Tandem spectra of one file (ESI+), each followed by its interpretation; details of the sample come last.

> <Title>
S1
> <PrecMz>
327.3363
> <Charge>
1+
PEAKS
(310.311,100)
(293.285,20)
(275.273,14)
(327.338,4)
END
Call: Ion C20H43N2O+, likely [M+H]+ of C20H42N2O; structure open. Observed at 217 s.
Annotated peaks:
- 310.311: C20H40NO+ (NH3 lost)
- 327.338: C20H43N2O+ (precursor)

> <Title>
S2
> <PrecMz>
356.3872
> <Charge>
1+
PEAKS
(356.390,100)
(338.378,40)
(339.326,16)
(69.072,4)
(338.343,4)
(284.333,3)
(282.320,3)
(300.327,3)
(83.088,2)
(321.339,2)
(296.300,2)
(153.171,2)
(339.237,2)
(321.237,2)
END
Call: Ion C23H50NO+, likely [M+H]+ of C23H49NO; structure open. Observed at 193 s.
Annotated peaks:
- 300.327: C19H42NO+ (C4H8 lost)
- 338.378: C23H48N+ (H2O lost)
- 356.390: C23H50NO+ (precursor)
Possible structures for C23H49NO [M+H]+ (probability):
- 23-aminotricosan-1-ol, NCCCCCCCCCCCCCCCCCCCCCCCO 7%
- 1-aminotricosan-2-ol, CCCCCCCCCCCCCCCCCCCCCC(O)CN 3%
- other 90%

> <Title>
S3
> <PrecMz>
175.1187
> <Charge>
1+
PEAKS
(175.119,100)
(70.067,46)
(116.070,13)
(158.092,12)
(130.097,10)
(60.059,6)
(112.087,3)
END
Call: C6H14N4O2, seen as [M+H]+. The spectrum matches Arginine, C(=N)(N)NCCCC(N)C(=O)O (MSI level 2). Isomers are not excluded. Observed at 138 s.
Annotated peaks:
- 112.087: C5H10N3+ (CH5NO2 lost)
- 116.070: C5H10NO2+ (piece *CCCC(N)C(=O)O)
- 130.097: C5H12N3O+ (CH3NO lost)
- 158.092: C6H12N3O2+ (NH3 lost)
- 175.119: C6H15N4O2+ (precursor)

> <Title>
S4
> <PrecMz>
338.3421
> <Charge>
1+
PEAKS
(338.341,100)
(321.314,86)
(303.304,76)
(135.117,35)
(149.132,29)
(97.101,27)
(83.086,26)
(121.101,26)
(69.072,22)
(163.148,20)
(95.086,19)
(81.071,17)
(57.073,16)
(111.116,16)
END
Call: [M+H]+ of FA 22:1 amide, C22H43NO; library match, given at the level the spectrum supports. Observed at 271 s.
Annotated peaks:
- 83.086: C6H11+
- 95.086: C7H11+
- 97.101: C7H13+
- 111.116: C8H15+
- 121.101: C9H13+
- 135.117: C10H15+
- 149.132: C11H17+
- 163.148: C12H19+
- 303.304: C22H39+ (H2O + NH3 lost)
- 321.314: C22H41O+ (NH3 lost)
- 338.341: C22H44NO+ (precursor)

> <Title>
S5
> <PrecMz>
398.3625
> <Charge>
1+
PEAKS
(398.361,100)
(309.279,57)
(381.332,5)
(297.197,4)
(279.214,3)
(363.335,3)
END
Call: The ion is C24H48NO3+. Class: Fatty Acyls. Observed at 137 s.
Annotated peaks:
- 309.279: C20H37O2+ (C4H11NO lost)
- 398.361: C24H48NO3+ (precursor)
Possible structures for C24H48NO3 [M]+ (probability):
- CCCCCCCCC=CCCCCCCCC(=O)OCC[N+](C)(C)CCO 15%
- other 85%

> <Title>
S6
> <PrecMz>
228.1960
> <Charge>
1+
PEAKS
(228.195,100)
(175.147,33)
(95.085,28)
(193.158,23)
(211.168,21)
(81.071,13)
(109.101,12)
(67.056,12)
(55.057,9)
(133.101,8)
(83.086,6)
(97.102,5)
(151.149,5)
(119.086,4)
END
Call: The ion is C13H26NO2+. Class: Fatty Acyls. Observed at 198 s.
Annotated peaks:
- 81.071: C6H9+
- 83.086: C6H11+
- 95.085: C7H11+
- 97.102: C7H13+
- 109.101: C8H13+
- 119.086: C9H11+
- 133.101: C10H13+ (C3H13NO2 lost)
- 175.147: C13H19+ (2 H2O + NH3 lost)
- 193.158: C13H21O+ (H2O + NH3 lost)
- 211.168: C13H23O2+ (NH3 lost)
- 228.195: C13H26NO2+ (precursor)

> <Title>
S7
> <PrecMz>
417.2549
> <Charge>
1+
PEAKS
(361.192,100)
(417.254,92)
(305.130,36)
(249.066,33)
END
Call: Ion C25H38O3P+, likely [M+H]+ of C25H37O3P; structure open. Class: Benzene and substituted derivatives. Observed at 278 s.
Annotated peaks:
- 249.066: C13H14O3P+
- 305.130: C17H22O3P+
- 361.192: C21H30O3P+ (C4H8 lost)
- 417.254: C25H38O3P+ (precursor)
Possible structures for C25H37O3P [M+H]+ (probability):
- CC(C)(C)c1ccc(OP(C)(=O)Oc2ccc(C(C)(C)C)cc2C(C)(C)C)cc1 (in silico) 8%
- Cc1ccc(OP(O)Oc2ccc(C(C)(C)C)cc2C(C)(C)C)c(C(C)(C)C)c1 5%
- Cc1cc(C(C)(C)C)ccc1OP(O)Oc1ccc(C(C)(C)C)cc1C(C)(C)C 4%
- other 83%

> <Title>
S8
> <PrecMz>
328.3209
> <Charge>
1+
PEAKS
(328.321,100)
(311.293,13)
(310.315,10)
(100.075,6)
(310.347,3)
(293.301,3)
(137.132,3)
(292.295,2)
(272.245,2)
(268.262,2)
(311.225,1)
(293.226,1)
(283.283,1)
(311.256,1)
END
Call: The ion is C20H42NO2+. Observed at 147 s.
Annotated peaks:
- 100.075: C5H10NO+
- 137.132: C10H17+
- 268.262: C17H34NO+ (C3H8O lost)
- 311.293: C20H39O2+ (NH3 lost)
- 328.321: C20H42NO2+ (precursor)

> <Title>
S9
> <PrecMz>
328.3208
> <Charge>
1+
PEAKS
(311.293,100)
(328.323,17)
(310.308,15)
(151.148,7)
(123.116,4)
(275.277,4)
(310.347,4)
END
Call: The ion is C20H42NO2+. Observed at 110 s.
Annotated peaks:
- 123.116: C9H15+
- 151.148: C11H19+
- 310.308: C20H40NO+ (H2O lost)
- 311.293: C20H39O2+ (NH3 lost)
- 328.323: C20H42NO2+ (precursor)

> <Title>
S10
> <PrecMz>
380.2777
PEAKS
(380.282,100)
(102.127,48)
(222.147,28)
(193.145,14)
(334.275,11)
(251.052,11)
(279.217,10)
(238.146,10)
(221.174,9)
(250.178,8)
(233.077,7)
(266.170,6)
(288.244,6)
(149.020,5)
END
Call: No annotation. Observed at 134 s.

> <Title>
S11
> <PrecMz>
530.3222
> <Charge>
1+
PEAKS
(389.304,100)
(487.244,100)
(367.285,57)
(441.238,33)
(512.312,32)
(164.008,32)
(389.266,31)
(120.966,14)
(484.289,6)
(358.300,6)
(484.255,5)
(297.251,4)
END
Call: lysophosphatidylethanolamine; LPE 22:4; C27H48NO7P; [M+H]+. The chain is known only by its carbons and double bonds. Observed at 114 s.
Annotated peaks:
- 367.285: C22H39O4+
- 389.266: C24H37O4+
- 389.304: C25H41O3+
- 441.238: C23H38O6P+ (C4H11NO lost)
- 512.312: C27H47NO6P+ (H2O lost)

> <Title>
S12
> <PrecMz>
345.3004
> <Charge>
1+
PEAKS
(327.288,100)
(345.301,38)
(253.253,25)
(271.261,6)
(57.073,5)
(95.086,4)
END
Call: The ion is C20H41O4+. Observed at 188 s.
Annotated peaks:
- 95.086: C7H11+
- 253.253: C17H33O+ (C3H8O3 lost)
- 271.261: C17H35O2+ (C3H6O2 lost)
- 327.288: C20H39O3+ (H2O lost)
- 345.301: C20H41O4+ (precursor)

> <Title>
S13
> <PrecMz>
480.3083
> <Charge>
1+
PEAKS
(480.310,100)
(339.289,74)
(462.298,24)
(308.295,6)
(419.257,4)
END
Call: LPE 18:1, C23H46NO7P, [M+H]+; lysophosphatidylethanolamine by its class-specific fragments. Observed at 112 s.
Annotated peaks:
- 308.295: C20H38NO+
- 339.289: C21H39O3+
- 419.257: C21H40O6P+ (C2H7NO lost)
- 462.298: C23H45NO6P+ (H2O lost)
- 480.310: C23H47NO7P+ (precursor)

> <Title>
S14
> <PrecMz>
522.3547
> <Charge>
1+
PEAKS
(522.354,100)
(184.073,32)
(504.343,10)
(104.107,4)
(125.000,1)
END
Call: Lipid: LPC 18:1 (C26H52NO7P, [M+H]+). Double-bond position and branching are not determined. Observed at 104 s.
Annotated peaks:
- 104.107: C5H14NO+
- 125.000: C2H6O4P+
- 184.073: C5H15NO4P+
- 504.343: C26H51NO6P+ (H2O lost)
- 522.354: C26H53NO7P+ (precursor)

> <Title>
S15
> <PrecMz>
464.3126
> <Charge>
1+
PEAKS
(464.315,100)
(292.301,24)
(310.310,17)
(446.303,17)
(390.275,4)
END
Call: Lipid LPE O-18:2 (C23H46NO6P, [M+H]+); chains and positions are not fixed. Observed at 135 s.
Annotated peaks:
- 292.301: C20H38N+
- 310.310: C20H40NO+
- 390.275: C20H41NO4P+ (C3H6O2 lost)
- 446.303: C23H45NO5P+ (H2O lost)
- 464.315: C23H47NO6P+ (precursor)

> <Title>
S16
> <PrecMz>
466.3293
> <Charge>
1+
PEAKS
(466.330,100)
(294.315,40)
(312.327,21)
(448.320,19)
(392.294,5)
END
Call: Ion C23H49NO6P+, likely [M+H]+ of C23H48NO6P; structure open. Class: Glycerophospholipids. Observed at 173 s.
Annotated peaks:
- 294.315: C20H40N+
- 312.327: C20H42NO+
- 392.294: C20H43NO4P+ (C3H6O2 lost)
- 448.320: C23H47NO5P+ (H2O lost)
- 466.330: C23H49NO6P+ (precursor)

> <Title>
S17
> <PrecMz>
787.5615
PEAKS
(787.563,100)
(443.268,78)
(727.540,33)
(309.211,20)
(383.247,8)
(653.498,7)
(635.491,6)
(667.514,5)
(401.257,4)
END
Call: No confident match or formula. Observed at 192 s.

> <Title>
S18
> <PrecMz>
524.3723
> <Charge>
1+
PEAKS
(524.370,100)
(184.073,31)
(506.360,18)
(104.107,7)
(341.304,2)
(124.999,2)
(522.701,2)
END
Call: [M+H]+ of LPC 18:0, C26H54NO7P (rule-based lipid annotation). Branching and the place of the chain on the backbone are not determined. Observed at 145 s.
Annotated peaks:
- 104.107: C5H14NO+
- 124.999: C2H6O4P+
- 184.073: C5H15NO4P+
- 341.304: C21H41O3+
- 506.360: C26H53NO6P+ (H2O lost)
- 524.370: C26H55NO7P+ (precursor)

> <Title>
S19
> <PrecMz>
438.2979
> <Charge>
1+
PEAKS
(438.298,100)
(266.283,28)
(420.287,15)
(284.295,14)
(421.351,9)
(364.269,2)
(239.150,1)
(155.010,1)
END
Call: Tentative: LPE O-16:1 (C21H44NO6P, [M+H]+). Compound class: ether lysophosphatidylethanolamine. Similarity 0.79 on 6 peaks. Observed at 118 s.
Annotated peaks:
- 155.010: C3H8O5P+
- 266.283: C18H36N+
- 284.295: C18H38NO+
- 420.287: C21H43NO5P+ (H2O lost)
- 438.298: C21H45NO6P+ (precursor)

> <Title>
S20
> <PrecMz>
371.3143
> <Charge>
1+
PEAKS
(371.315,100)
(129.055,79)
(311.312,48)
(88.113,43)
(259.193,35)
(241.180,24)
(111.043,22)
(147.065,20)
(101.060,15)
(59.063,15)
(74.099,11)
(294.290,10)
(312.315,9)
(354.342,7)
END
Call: Ion C22H43O4+, likely [M+H]+ of C22H42O4; structure open. Observed at 217 s.
Annotated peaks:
- 101.060: C5H9O2+
- 111.043: C6H7O2+
- 129.055: C6H9O3+
- 147.065: C6H11O4+
- 241.180: C14H25O3+
- 371.315: C22H43O4+ (precursor)
Possible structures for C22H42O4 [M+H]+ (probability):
- Dioctyl adipate, CCCCCCCCOC(=O)CCCCC(=O)OCCCCCCCC 30%
- Di(2-ethylhexyl) adipate, CCCCC(CC)COC(=O)CCCCC(=O)OCC(CC)CCCC 21%
- other 49%

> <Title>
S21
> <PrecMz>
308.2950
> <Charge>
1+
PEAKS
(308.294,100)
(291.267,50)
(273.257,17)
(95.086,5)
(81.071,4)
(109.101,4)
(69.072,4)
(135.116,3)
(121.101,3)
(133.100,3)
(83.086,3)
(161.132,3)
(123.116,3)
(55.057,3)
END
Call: The ion is C20H38NO+. Observed at 176 s.
Annotated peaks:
- 81.071: C6H9+
- 83.086: C6H11+
- 95.086: C7H11+
- 109.101: C8H13+
- 121.101: C9H13+
- 123.116: C9H15+
- 161.132: C12H17+
- 273.257: C20H33+ (H2O + NH3 lost)
- 291.267: C20H35O+ (NH3 lost)
- 308.294: C20H38NO+ (precursor)

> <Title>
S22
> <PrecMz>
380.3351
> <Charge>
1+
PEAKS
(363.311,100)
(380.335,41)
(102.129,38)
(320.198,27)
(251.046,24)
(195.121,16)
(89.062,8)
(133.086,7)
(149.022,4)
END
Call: The ion is C20H46NO5+. Class: Organooxygen compounds. Observed at 111 s.
Annotated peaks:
- 195.121: C8H19O5+
- 363.311: C20H43O5+ (NH3 lost)
- 380.335: C20H46NO5+ (precursor)

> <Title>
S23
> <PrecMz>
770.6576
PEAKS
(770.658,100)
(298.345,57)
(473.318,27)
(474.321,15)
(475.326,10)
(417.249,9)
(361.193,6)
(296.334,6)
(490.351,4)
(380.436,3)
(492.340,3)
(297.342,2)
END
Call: Unknown. Observed at 279 s.

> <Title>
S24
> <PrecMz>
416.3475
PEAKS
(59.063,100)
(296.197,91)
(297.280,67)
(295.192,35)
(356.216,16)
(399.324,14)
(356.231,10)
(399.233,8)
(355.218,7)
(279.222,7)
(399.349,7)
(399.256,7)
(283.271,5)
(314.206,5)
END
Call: No annotation. Observed at 134 s.

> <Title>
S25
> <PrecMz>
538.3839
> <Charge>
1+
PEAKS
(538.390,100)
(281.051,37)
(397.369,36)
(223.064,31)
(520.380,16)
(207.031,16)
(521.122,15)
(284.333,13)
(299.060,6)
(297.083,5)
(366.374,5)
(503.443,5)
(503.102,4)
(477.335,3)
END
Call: Lipid: LPE 22:0 (C27H56NO7P, [M+H]+). Observed at 265 s.
Annotated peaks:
- 366.374: C24H48NO+
- 397.369: C25H49O3+
- 477.335: C25H50O6P+ (C2H7NO lost)
- 538.390: C27H57NO7P+ (precursor)

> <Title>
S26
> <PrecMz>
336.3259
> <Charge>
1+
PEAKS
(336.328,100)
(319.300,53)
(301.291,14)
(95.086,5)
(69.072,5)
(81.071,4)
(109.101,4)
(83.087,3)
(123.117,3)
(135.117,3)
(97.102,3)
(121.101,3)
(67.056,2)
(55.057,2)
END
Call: The ion is C22H42NO+. Observed at 232 s.
Annotated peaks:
- 95.086: C7H11+
- 97.102: C7H13+
- 109.101: C8H13+
- 121.101: C9H13+
- 123.117: C9H15+
- 135.117: C10H15+
- 319.300: C22H39O+ (NH3 lost)
- 336.328: C22H42NO+ (precursor)

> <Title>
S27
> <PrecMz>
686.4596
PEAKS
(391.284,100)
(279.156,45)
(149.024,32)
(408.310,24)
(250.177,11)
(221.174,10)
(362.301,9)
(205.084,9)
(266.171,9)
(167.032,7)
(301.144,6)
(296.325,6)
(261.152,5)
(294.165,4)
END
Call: Unassigned. Observed at 200 s.

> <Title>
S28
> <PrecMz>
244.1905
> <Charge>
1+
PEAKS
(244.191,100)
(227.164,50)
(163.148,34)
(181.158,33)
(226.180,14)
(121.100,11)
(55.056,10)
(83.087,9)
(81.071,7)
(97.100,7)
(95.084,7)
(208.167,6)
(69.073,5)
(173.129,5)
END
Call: The ion is C13H26NO3+. Class: Fatty Acyls. Observed at 198 s.
Annotated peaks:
- 81.071: C6H9+
- 95.084: C7H11+
- 97.100: C7H13+
- 163.148: C12H19+ (CH7NO3 lost)
- 181.158: C12H21O+ (CH5NO2 lost)
- 226.180: C13H24NO2+ (H2O lost)
- 227.164: C13H23O3+ (NH3 lost)
- 244.191: C13H26NO3+ (precursor)
Possible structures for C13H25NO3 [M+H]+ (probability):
- 13-amino-13-oxotridecanoic acid, NC(=O)CCCCCCCCCCCC(=O)O (in silico) 11%
- other 89%

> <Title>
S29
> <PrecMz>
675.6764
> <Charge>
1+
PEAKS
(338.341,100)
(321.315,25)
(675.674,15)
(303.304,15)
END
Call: The ion is C44H87N2O2+. Observed at 269 s.
Annotated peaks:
- 303.304: C22H39+
- 321.315: C22H41O+
- 338.341: C22H44NO+
- 675.674: C44H87N2O2+ (precursor)

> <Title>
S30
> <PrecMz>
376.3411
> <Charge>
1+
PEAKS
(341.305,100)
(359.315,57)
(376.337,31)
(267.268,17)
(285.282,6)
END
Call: Ion C21H46NO4+, likely [M+NH4]+ of C21H42O4; structure open. Class: Glycerolipids. Observed at 221 s.
Annotated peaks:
- 267.268: C18H35O+
- 341.305: C21H41O3+ (H2O + NH3 lost)
- 359.315: C21H43O4+ (NH3 lost)

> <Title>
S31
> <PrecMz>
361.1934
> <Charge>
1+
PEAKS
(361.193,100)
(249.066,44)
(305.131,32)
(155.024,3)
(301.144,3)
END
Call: Ion C21H30O3P+, likely [M+H]+ of C21H29O3P; structure open. Class: Benzene and substituted derivatives. Observed at 278 s.
Annotated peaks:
- 249.066: C13H14O3P+
- 305.131: C17H22O3P+ (C4H8 lost)
- 361.193: C21H30O3P+ (precursor)

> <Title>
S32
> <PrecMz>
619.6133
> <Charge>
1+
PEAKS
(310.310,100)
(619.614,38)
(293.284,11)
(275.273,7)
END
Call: The ion is C40H79N2O2+. Observed at 215 s.
Annotated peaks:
- 275.273: C20H35+
- 293.284: C20H37O+
- 310.310: C20H40NO+
- 619.614: C40H79N2O2+ (precursor)

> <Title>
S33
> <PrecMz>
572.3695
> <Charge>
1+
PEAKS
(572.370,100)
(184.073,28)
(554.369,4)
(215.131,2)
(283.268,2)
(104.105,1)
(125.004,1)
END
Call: [M+H]+ of LPC 22:4, C30H54NO7P (rule-based lipid annotation). Observed at 102 s.
Annotated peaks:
- 184.073: C5H15NO4P+
- 572.370: C30H55NO7P+ (precursor)

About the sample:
Organism or sample type: Mus musculus
Strain: C57BL/6
Material: dorsal root ganglia
Time: 24 weeks of age
Treatment: high-fat diet
Project: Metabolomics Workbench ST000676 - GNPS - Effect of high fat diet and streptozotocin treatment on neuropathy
